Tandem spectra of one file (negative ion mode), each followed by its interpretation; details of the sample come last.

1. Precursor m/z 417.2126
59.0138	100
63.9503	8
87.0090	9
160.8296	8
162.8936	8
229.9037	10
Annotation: The ion is C20H33O9-. Estimated probability 0.97. RT = 15.4 min CE 30.
Fragment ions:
- 59.0138: C2H3O2-
- 87.0090: C3H3O3-

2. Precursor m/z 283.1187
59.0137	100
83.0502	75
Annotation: The ion is C14H19O6-. Estimated probability 0.93. RT = 15.4 min CE 30.
Fragment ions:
- 59.0137: C2H3O2-
- 83.0502: C5H7O-

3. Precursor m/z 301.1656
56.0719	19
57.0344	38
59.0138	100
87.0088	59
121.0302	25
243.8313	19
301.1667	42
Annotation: The ion is C15H25O6-. Estimated probability 0.99. RT = 15.4 min CE 30.
Fragment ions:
- 57.0344: C3H5O-
- 59.0138: C2H3O2-
- 87.0088: C3H3O3-
- 121.0302: C7H5O2-
- 301.1667: precursor

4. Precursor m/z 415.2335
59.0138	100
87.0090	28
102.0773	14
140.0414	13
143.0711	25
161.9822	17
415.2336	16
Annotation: The ion is C21H35O8-. Estimated probability 0.98. RT = 15.4 min CE 30.
Fragment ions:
- 59.0138: C2H3O2-
- 87.0090: C3H3O3-
- 143.0711: C7H11O3-
- 415.2336: precursor

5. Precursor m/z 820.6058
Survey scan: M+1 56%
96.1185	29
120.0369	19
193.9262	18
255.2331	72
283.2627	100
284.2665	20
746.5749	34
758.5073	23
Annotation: PC 16:0_18:0, C42H84NO8P, [M+CH3COO]-; phosphatidylcholine by its class-specific fragments. RT = 15.4 min CE 30.
Fragment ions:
- 255.2331: C16H31O2-

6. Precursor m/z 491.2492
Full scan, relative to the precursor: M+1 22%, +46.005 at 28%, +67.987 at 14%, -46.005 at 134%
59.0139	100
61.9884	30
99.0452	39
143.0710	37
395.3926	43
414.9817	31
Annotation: The ion is C23H39O11-. This ion alone may not settle the call. Estimated probability 0.90. RT = 15.4 min CE 30.
Fragment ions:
- 59.0139: C2H3O2-
- 99.0452: C5H7O2-
- 143.0710: C7H11O3-

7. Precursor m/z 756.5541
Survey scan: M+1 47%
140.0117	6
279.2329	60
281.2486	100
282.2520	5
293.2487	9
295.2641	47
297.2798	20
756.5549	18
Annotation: PE 37:2, C42H80NO8P, [M-H]-; phosphatidylethanolamine by its class-specific fragments. RT = 15.4 min CE 30.
Fragment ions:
- 140.0117: C2H7NO4P-
- 279.2329: C18H31O2-
- 281.2486: C18H33O2-
- 293.2487: C19H33O2-
- 295.2641: C19H35O2-
- 297.2798: C19H37O2-
- 756.5549: precursor

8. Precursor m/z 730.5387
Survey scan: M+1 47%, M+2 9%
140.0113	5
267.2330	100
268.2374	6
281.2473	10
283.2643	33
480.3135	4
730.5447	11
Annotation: phosphatidylethanolamine; PE 17:1_18:0; C40H78NO8P; [M-H]-. RT = 15.4 min CE 30.
Fragment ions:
- 140.0113: C2H7NO4P-
- 267.2330: C17H31O2-
- 283.2643: C18H35O2-
- 730.5447: precursor

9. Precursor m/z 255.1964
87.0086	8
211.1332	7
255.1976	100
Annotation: The ion is C15H27O3-. Estimated probability 0.98. RT = 15.4 min CE 30.
Fragment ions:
- 87.0086: C3H3O3-
- 211.1332: C12H19O3- (C3H8 lost)
- 255.1976: precursor

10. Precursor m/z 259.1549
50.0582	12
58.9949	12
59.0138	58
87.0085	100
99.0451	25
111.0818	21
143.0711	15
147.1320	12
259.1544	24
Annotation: The ion is C13H23O5-. Estimated probability 1.00. RT = 15.4 min CE 30.
Fragment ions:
- 59.0138: C2H3O2-
- 87.0085: C3H3O3-
- 99.0451: C5H7O2-
- 111.0818: C7H11O-
- 143.0711: C7H11O3-
- 259.1544: precursor

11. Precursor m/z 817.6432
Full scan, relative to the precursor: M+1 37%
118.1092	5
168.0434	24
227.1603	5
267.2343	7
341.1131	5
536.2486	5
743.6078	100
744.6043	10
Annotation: [M+CH3COO]- of SM 38:1;O2, C43H87N2O6P. Estimated probability 0.97. RT = 15.4 min CE 30.
Fragment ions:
- 168.0434: C4H11NO4P-
- 743.6078: C42H84N2O6P- (C3H6O2 lost)

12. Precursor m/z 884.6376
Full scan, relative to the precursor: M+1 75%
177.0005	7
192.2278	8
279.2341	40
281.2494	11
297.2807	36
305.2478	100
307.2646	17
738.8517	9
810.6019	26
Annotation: phosphatidylcholine; PC 19:0_20:3; C47H88NO8P; [M+CH3COO]-. Double-bond positions are not determined. RT = 15.4 min CE 30.
Fragment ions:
- 281.2494: C18H33O2-
- 297.2807: C19H37O2-
- 305.2478: C20H33O2-
- 307.2646: C20H35O2-
- 810.6019: C46H85NO8P- (C3H6O2 lost)

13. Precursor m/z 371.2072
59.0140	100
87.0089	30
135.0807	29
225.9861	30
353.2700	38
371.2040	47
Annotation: The ion is C19H31O7-. Estimated probability 0.93. RT = 15.5 min CE 30.
Fragment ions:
- 59.0140: C2H3O2-
- 87.0089: C3H3O3-
- 135.0807: C9H11O-
- 371.2040: precursor

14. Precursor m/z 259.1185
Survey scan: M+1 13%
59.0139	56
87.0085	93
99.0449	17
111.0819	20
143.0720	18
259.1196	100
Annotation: The ion is C12H19O6-. Estimated probability 1.00. RT = 15.5 min CE 30.
Fragment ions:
- 59.0139: C2H3O2-
- 87.0085: C3H3O3-
- 99.0449: C5H7O2-
- 111.0819: C7H11O-
- 143.0720: C7H11O3-
- 259.1196: precursor

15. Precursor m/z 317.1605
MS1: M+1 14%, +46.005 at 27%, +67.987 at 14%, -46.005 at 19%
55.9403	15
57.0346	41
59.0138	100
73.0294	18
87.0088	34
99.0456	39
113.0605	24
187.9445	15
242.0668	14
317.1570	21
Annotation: The ion is C15H25O7-. Estimated probability 0.92. RT = 15.5 min CE 30.
Fragment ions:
- 57.0346: C3H5O-
- 59.0138: C2H3O2-
- 73.0294: C3H5O2-
- 87.0088: C3H3O3-
- 99.0456: C5H7O2-
- 113.0605: C6H9O2-
- 317.1570: precursor

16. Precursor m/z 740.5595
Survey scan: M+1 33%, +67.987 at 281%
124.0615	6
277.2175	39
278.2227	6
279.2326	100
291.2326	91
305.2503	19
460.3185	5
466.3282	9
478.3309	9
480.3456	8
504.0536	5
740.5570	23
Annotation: [M-H]- of PC O-34:3, C42H80NO7P. Estimated probability 0.95. RT = 15.5 min CE 30.
Fragment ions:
- 124.0615: C3H10NO4-
- 277.2175: C18H29O2-
- 279.2326: C18H31O2-
- 291.2326: C19H31O2-
- 460.3185: C24H47NO5P-
- 478.3309: C24H49NO6P-
- 480.3456: C24H51NO6P-
- 740.5570: precursor

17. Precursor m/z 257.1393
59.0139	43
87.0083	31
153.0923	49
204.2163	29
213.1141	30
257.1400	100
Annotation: The ion is C13H21O5-. Estimated probability 0.93. RT = 15.5 min CE 30.
Fragment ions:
- 59.0139: C2H3O2-
- 87.0083: C3H3O3-
- 153.0923: C9H13O2-
- 213.1141: C11H17O4- (C2H4O lost)
- 257.1400: precursor

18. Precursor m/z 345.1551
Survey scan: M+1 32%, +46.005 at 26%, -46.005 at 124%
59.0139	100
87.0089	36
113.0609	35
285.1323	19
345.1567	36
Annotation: The ion is C16H25O8-. Estimated probability 0.93. RT = 15.5 min CE 30.
Fragment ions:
- 59.0139: C2H3O2-
- 87.0089: C3H3O3-
- 113.0609: C6H9O2-
- 345.1567: precursor

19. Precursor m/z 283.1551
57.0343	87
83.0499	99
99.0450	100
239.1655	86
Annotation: The ion is C15H23O5-. Estimated probability 0.98. RT = 15.5 min CE 30.
Fragment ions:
- 57.0343: C3H5O-
- 83.0499: C5H7O-
- 99.0450: C5H7O2-
- 239.1655: C14H23O3- (CO2 lost)

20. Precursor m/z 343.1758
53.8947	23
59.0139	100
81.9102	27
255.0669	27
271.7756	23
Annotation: The ion is C17H27O7-. Estimated probability 0.90. RT = 15.5 min CE 30.
Fragment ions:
- 59.0139: C2H3O2-

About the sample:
MS platform: Thermo Orbitrap ID-X Tribrid
Study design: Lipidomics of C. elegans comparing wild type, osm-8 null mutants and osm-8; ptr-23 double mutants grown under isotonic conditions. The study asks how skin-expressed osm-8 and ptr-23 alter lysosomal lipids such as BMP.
This injection: run type: pooled QC; method: negative mode lipidomics, C18; material: Worms; chromatography: Reversed phase; Thermo Accucore Vanquish C18+ UHPLC (100 x 2.1mm, 1.5um)
Study: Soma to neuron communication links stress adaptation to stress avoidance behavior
